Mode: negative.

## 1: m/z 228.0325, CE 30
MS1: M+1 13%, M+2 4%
60.9760; I=430 "CHOS-" / 65.9996; I=197 "C3NO-" / 72.9751; I=489 "C2HOS-" / 90.0346; I=65 "C6H4N-" / 96.9972; I=96 "CH5O3S-" / 98.0080; I=182 "C4H4NS-" / 126.0015; I=999 "C5H4NOS-" / 134.0272; I=125 / 140.0174; I=91 "C6H6NOS-" / 150.0052; I=84
-> C9H10NO4S-; most likely C9H11NO4S as [M-H]-. No structure assigned. Retention time: 0.7 min.

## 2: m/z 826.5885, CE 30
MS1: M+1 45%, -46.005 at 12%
303.2316; I=52 "C20H31O2-" / 730.5642; I=30 / 752.5580; I=999 / 826.5903; I=77 "C46H85NO9P- precursor"
-> Ion formula C46H85NO9P-; adduct and structure open. Retention time: 0.9 min.

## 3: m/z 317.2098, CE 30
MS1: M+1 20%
59.0137; I=274 "C2H3O2-" / 96.9597; I=234 / 113.0967; I=532 "C7H13O-" / 139.1105; I=886 / 149.0971; I=242 "C10H13O-" / 153.1278; I=269 "C10H17O-" / 165.1236; I=356 / 219.1762; I=176 "C15H23O-" / 255.2324; I=221 / 273.2223; I=999 "C19H29O-"
-> Ion formula C20H29O3-; adduct and structure open. Retention time: 0.9 min.

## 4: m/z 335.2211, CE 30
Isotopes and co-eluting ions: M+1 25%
59.0150; I=122 "C2H3O2-" / 97.0287; I=125 "C5H5O2-" / 127.0779; I=118 "C7H11O2-" / 149.1347; I=128 "C11H17-" / 179.1448; I=213 "C12H19O-" / 191.1444; I=120 "C13H19O-" / 219.1748; I=129 "C15H23O-" / 223.1691; I=211 "C14H23O2-" / 255.2063; I=225 / 273.2223; I=999 "C19H29O-"
-> Ion formula C20H31O4-; adduct and structure open. Retention time: 1.0 min.

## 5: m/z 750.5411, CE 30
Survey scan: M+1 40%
259.2365; I=8 / 301.2191; I=11 "C20H29O2-" / 303.2307; I=162 "C20H31O2-" / 304.2308; I=6 / 331.2590; I=6 / 464.3157; I=23 "C23H47NO6P-" / 676.5173; I=10 / 750.5458; I=999 "C43H77NO7P- precursor"
-> [M-H]- of PE O-38:5, C43H78NO7P. Retention time: 1.0 min.

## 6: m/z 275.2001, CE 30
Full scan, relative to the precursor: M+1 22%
59.0132; I=999 "C2H3O2-" / 61.9882; I=205 / 66.0363; I=211 / 79.9544; I=77 / 275.1979; I=144 "C16H28NaO2- precursor"
-> Ion formula C16H28NaO2-; adduct and structure open. This ion alone may not settle the call. Retention time: 0.7 min.

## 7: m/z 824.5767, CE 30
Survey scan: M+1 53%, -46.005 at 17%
301.2168; I=45 "C20H29O2-" / 750.5441; I=999 / 824.5825; I=81 "C46H83NO9P- precursor"
-> Ion formula C46H83NO9P-; adduct and structure open. Retention time: 0.7 min.

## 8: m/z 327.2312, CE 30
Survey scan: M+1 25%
59.0143; I=999 "C2H3O2-" / 80.9189; I=132 / 135.1165; I=218 "C10H15-" / 149.1315; I=188 "C11H17-" / 161.1306; I=153 / 175.1479; I=106 "C13H19-" / 229.1955; I=121 "C17H25-" / 281.2471; I=314 / 283.2463; I=270 / 327.2290; I=133 "C22H31O2- precursor"
-> [M-H]- of FA 22:6, C22H32O2. Retention time: 0.8 min.

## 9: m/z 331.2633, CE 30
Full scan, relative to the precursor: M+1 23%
59.0140; I=74 "C2H3O2-" / 61.9892; I=60 / 83.0493; I=7 "C5H7O-" / 181.1194; I=7 / 233.2262; I=12 "C17H29-" / 259.2442; I=11 "C19H31-" / 287.2712; I=41 "C21H35-" / 313.2508; I=26 "C22H33O-" / 329.2482; I=12 / 331.2625; I=999 "C22H35O2- precursor"
-> Ion formula C22H35O2-; adduct and structure open. Retention time: 0.7 min.

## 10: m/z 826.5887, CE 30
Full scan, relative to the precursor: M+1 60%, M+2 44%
303.2304; I=45 "C20H31O2-" / 752.5587; I=999 / 826.5938; I=79 "C46H85NO9P- precursor"
-> C46H85NO9P-; most likely C44H82NO7P as [M+CH3COO]-. No structure assigned. Class: Glycerophospholipids. Retention time: 0.7 min.

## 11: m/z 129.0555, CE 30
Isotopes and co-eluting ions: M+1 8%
41.0042; I=382 "C2HO-" / 43.0210; I=71 / 55.0184; I=362 "C3H3O-" / 57.0334; I=41 "C3H5O-" / 67.0178; I=999 "C4H3O-" / 68.9977; I=90 "C3HO2-"
-> Ion formula C6H9O3-; adduct and structure open. Retention time: 1.1 min.

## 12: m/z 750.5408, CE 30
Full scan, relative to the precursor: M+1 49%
301.2177; I=10 "C20H29O2-" / 303.2326; I=170 "C20H31O2-" / 331.2622; I=10 "C22H35O2-" / 464.3098; I=29 "C23H47NO6P-" / 570.4857; I=10 / 748.1542; I=6 / 750.5434; I=999 "C43H77NO7P- precursor"
-> [M-H]- of PE O-38:5, C43H78NO7P. Retention time: 0.7 min.

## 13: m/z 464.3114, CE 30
78.9579; I=19 "O3P-" / 140.0096; I=34 "C2H7NO4P-" / 196.0367; I=132 "C5H11NO5P-" / 267.2653; I=49 / 377.2413; I=35 "C19H38O5P-" / 403.2525; I=64 / 464.3125; I=999 "C23H47NO6P- precursor"
-> Ion formula C23H47NO6P-; adduct and structure open. Class: Glycerophospholipids. Retention time: 1.1 min.

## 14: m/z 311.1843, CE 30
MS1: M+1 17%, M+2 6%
122.0434; I=24 / 167.1453; I=30 / 223.2082; I=41 "C15H27O-" / 249.1839; I=63 "C16H25O2-" / 267.1941; I=999 "C16H27O3-" / 275.1675; I=81 "C17H23O3-" / 293.1722; I=219 "C17H25O4-"
-> C17H27O5-; most likely C17H28O5 as [M-H]-. No structure assigned. Retention time: 1.1 min.
Structure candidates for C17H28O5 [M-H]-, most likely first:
11-(2-hydroxy-3,4-dimethyl-5-oxofuran-2-yl)undecanoic acid, CC1=C(C)C(O)(CCCCCCCCCCC(=O)O)OC1=O: 0.35
something else: 0.65

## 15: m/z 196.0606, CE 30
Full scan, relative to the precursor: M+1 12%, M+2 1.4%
40.0190; I=504 "C2H2N-" / 41.0047; I=221 "C2HO-" / 59.0149; I=287 "C2H3O2-" / 67.0205; I=365 "C4H3O-" / 69.0341; I=999 "C4H5O-" / 71.0139; I=509 "C3H3O2-" / 83.0130; I=262 "C4H3O2-" / 97.0290; I=791 "C5H5O2-" / 124.0380; I=224 / 148.0397; I=892 "C8H6NO2-"
-> Ion formula C9H10NO4-; adduct and structure open. Retention time: 1.1 min.

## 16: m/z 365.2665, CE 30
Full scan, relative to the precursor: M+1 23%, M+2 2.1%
347.2564; I=999 "C22H35O3-" / 365.2650; I=150 "C22H37O4- precursor"
-> Ion formula C22H37O4-; adduct and structure open. Retention time: 0.9 min.

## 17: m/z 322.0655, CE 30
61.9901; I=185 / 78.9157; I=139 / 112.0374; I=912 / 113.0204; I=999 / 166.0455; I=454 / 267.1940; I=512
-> Unassigned. Retention time: 1.1 min.

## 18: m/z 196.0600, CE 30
59.0149; I=560 "C2H3O2-" / 69.0360; I=758 "C4H5O-" / 71.0134; I=999 "C3H3O2-" / 85.0238; I=168 / 97.0305; I=449 "C5H5O2-" / 114.9343; I=587 / 116.9386; I=789
-> Ion formula C9H10NO4-; adduct and structure open. Retention time: 1.0 min.

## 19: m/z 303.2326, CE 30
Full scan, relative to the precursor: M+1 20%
59.0140; I=598 "C2H3O2-" / 83.0516; I=37 "C5H7O-" / 177.0942; I=26 / 177.1642; I=38 "C13H21-" / 205.1933; I=52 "C15H25-" / 231.2103; I=63 "C17H27-" / 259.2388; I=133 / 267.2105; I=31 "C20H27-" / 285.2155; I=37 / 303.2331; I=999 "C20H31O2- precursor"
-> Ion formula C20H31O2-; adduct and structure open. May be an in-source fragment. Retention time: 0.7 min.

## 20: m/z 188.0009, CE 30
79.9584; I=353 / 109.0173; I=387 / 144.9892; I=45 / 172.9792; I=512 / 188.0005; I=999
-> C6H6NO4S-; most likely C6H7NO4S as [M-H]-. No structure assigned. Retention time: 1.0 min.
Structure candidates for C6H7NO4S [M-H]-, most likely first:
5-methoxypyridine-3-sulfonic acid, COc1cncc(S(=O)(=O)O)c1: 0.22
6-methoxypyridine-3-sulfonic acid, COc1ccc(S(=O)(=O)O)cn1: 0.17
something else: 0.61

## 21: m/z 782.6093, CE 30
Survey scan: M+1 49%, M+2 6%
89.0231; I=7 "C3H5O3-" / 119.0321; I=9 / 305.2438; I=8 / 327.2836; I=5 / 331.2576; I=13 / 602.5563; I=63 "C39H72NO3-" / 620.5591; I=22 "C39H74NO4-" / 765.5030; I=6 / 782.6105; I=999 "C45H84NO9- precursor"
-> [M-H]- of HexCer 39:2;O3, C45H85NO9. Retention time: 0.7 min.

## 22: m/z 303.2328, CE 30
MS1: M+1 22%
59.0138; I=586 "C2H3O2-" / 71.0138; I=34 "C3H3O2-" / 83.0509; I=30 "C5H7O-" / 177.1645; I=22 / 205.1996; I=28 / 231.2096; I=66 "C17H27-" / 259.2420; I=123 "C19H31-" / 285.2162; I=27 / 301.2079; I=35 / 303.2314; I=999 "C20H31O2- precursor"
-> Ion formula C20H31O2-; adduct and structure open. Class: Fatty Acyls. May be an in-source fragment. Retention time: 0.7 min.

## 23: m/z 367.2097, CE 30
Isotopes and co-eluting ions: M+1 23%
57.0351; I=499 "C3H5O-" / 61.9880; I=259 / 69.0339; I=239 "C4H5O-" / 81.0337; I=268 "C5H5O-" / 95.0501; I=331 "C6H7O-" / 97.0278; I=541 "C5H5O2-" / 106.0415; I=286 / 137.0604; I=999 "C8H9O2-" / 151.1046; I=278 / 349.2624; I=692
-> Ion formula C20H31O6-; adduct and structure open. Retention time: 1.1 min.

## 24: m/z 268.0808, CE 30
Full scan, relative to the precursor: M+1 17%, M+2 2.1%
59.0142; I=20 / 61.9890; I=31 / 65.9990; I=999 "C3NO-" / 71.0138; I=31 / 97.0298; I=45 "C5H5O2-" / 112.0400; I=641 "C5H6NO2-" / 113.0232; I=46 "C5H5O3-"
-> Best ion formula, uncertain: C12H14NO6-. This ion alone may not settle the call. Retention time: 0.7 min.

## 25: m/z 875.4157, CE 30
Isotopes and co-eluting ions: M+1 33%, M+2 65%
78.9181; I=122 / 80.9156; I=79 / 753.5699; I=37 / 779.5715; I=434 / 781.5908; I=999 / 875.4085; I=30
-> No annotation. Retention time: 0.9 min.

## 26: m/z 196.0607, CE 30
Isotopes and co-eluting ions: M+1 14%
40.0191; I=220 "C2H2N-" / 43.0192; I=190 "C2H3O-" / 59.0157; I=267 / 67.0172; I=380 "C4H3O-" / 69.0337; I=698 "C4H5O-" / 71.0146; I=488 "C3H3O2-" / 82.0274; I=210 / 97.0286; I=999 "C5H5O2-" / 124.0384; I=290 "C6H6NO2-" / 148.0434; I=212
-> Best ion formula, uncertain: C9H10NO4-. Retention time: 1.1 min.
Structure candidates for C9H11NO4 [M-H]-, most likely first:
5-(furan-2-ylmethoxymethyl)-1,3-oxazolidin-2-one, O=C1NCC(COCc2ccco2)O1: 0.07
CC(=O)C1=CC(=O)CC(=O)C(CO)N1 (in silico): 0.03
something else: 0.90

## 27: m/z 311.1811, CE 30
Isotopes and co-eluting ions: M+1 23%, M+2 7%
59.0113; I=40 / 78.9201; I=146 / 80.9154; I=71 / 204.0599; I=94 / 249.1895; I=41 / 267.1933; I=999 "C16H27O3-" / 275.1626; I=87 "C17H23O3-" / 293.1775; I=360 "C17H25O4-"
-> C17H27O5-; most likely C17H28O5 as [M-H]-. No structure assigned. Retention time: 1.0 min.
Structure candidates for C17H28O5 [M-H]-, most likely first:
11-(2-hydroxy-3,4-dimethyl-5-oxofuran-2-yl)undecanoic acid, CC1=C(C)C(O)(CCCCCCCCCCC(=O)O)OC1=O: 0.35
something else: 0.65

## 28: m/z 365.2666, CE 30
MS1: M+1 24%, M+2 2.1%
347.2577; I=999 "C22H35O3-" / 365.2675; I=171 "C22H37O4- precursor"
-> C22H37O4-; most likely C22H38O4 as [M-H]-. No structure assigned. Class: Fatty Acyls. Retention time: 0.9 min.

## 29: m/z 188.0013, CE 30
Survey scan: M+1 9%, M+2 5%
79.9576; I=484 / 80.9643; I=38 / 109.0153; I=244 / 124.0384; I=63 "C6H6NO2-" / 144.9849; I=118 / 172.9785; I=999 / 188.0022; I=963 "C6H6NO4S- precursor"
-> C6H6NO4S-; most likely C6H7NO4S as [M-H]-. No structure assigned. Retention time: 1.1 min.
Structure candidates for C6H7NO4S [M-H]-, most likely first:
5-methoxypyridine-3-sulfonic acid, COc1cncc(S(=O)(=O)O)c1: 0.22
6-methoxypyridine-3-sulfonic acid, COc1ccc(S(=O)(=O)O)cn1: 0.17
something else: 0.61

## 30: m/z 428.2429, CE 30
316.1201; I=20 "C12H23NNaO5S-" / 332.2664; I=18 / 428.2463; I=999 "C20H39NNaO5S- precursor"
-> Ion formula C20H39NNaO5S-; adduct and structure open. This ion alone may not settle the call. Retention time: 0.8 min.

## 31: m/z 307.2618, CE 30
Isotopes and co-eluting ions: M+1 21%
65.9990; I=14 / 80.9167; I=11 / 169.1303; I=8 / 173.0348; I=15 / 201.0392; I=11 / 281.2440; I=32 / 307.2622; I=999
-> Unknown. Retention time: 0.8 min.

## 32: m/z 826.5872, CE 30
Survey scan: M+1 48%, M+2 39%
303.2305; I=55 "C20H31O2-" / 752.5557; I=999 "C43H79NO7P-" / 765.4736; I=27 / 826.5870; I=54 "C46H85NO9P- precursor"
-> C46H85NO9P-; most likely C44H82NO7P as [M+CH3COO]-. No structure assigned. Class: Glycerophospholipids. Retention time: 1.0 min.

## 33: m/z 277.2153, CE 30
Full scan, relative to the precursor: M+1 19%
59.0138; I=94 "C2H3O2-" / 61.9867; I=45 / 78.9169; I=16 / 81.0320; I=8 "C3H6NaO-" / 275.1977; I=15 / 277.2137; I=999 "C16H30NaO2- precursor"
-> Ion formula C16H30NaO2-; adduct and structure open. This ion alone may not settle the call. Retention time: 0.8 min.

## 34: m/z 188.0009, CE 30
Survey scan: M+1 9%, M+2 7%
79.9574; I=458 / 80.9673; I=61 / 109.0157; I=293 / 124.0401; I=81 "C6H6NO2-" / 144.9829; I=257 / 172.9797; I=789 / 188.0007; I=999 "C6H6NO4S- precursor"
-> C6H6NO4S-; most likely C6H7NO4S as [M-H]-. No structure assigned. Retention time: 1.0 min.
Structure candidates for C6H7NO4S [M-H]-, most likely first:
5-methoxypyridine-3-sulfonic acid, COc1cncc(S(=O)(=O)O)c1: 0.22
6-methoxypyridine-3-sulfonic acid, COc1ccc(S(=O)(=O)O)cn1: 0.17
something else: 0.61

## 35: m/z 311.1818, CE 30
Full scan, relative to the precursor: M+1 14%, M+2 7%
223.1999; I=24 / 249.1880; I=70 "C16H25O2-" / 267.1943; I=999 "C16H27O3-" / 275.1698; I=71 / 293.1756; I=251 "C17H25O4-"
-> C17H27O5-; most likely C17H28O5 as [M-H]-. No structure assigned. Retention time: 1.1 min.
Structure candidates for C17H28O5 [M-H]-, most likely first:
11-(2-hydroxy-3,4-dimethyl-5-oxofuran-2-yl)undecanoic acid, CC1=C(C)C(O)(CCCCCCCCCCC(=O)O)OC1=O: 0.35
something else: 0.65

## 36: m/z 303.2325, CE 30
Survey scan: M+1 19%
59.0146; I=544 "C2H3O2-" / 71.0148; I=23 "C3H3O2-" / 83.0506; I=38 "C5H7O-" / 163.1475; I=29 / 177.1656; I=44 "C13H21-" / 205.1934; I=38 "C15H25-" / 231.2113; I=75 "C17H27-" / 259.2420; I=178 "C19H31-" / 285.2225; I=60 "C20H29O-" / 303.2315; I=999 "C20H31O2- precursor"
-> C20H32O2, seen as [M-H]-: FA 20:4. Compound class: fatty acid. Retention time: 0.8 min.

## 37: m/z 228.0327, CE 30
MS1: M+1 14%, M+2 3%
52.0207; I=106 "C3H2N-" / 60.9765; I=456 "CHOS-" / 65.9984; I=227 "C3NO-" / 72.9757; I=359 "C2HOS-" / 83.9900; I=173 "C3H2NS-" / 90.0346; I=106 "C6H4N-" / 98.0072; I=319 "C4H4NS-" / 126.0031; I=999 "C5H4NOS-" / 134.0247; I=162 "C7H4NO2-" / 140.0122; I=157
-> C9H10NO4S-; most likely C9H11NO4S as [M-H]-. No structure assigned. Retention time: 0.7 min.

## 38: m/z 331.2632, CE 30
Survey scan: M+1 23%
59.0143; I=61 "C2H3O2-" / 61.9886; I=47 / 71.0138; I=7 "C3H3O2-" / 83.0504; I=9 "C5H7O-" / 233.2241; I=10 / 259.2438; I=19 "C19H31-" / 287.2729; I=45 "C21H35-" / 313.2500; I=28 "C22H33O-" / 329.2447; I=15 / 331.2624; I=999 "C22H35O2- precursor"
-> Ion formula C22H35O2-; adduct and structure open. Class: Fatty Acyls. Retention time: 0.8 min.

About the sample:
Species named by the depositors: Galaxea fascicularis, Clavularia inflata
MS platform: ABI Sciex 6600 TripleTOF
Time: 72 h
Method: HILIC, negative mode
Material: whole coral holobiont
Treatment: control (27 °C)
Run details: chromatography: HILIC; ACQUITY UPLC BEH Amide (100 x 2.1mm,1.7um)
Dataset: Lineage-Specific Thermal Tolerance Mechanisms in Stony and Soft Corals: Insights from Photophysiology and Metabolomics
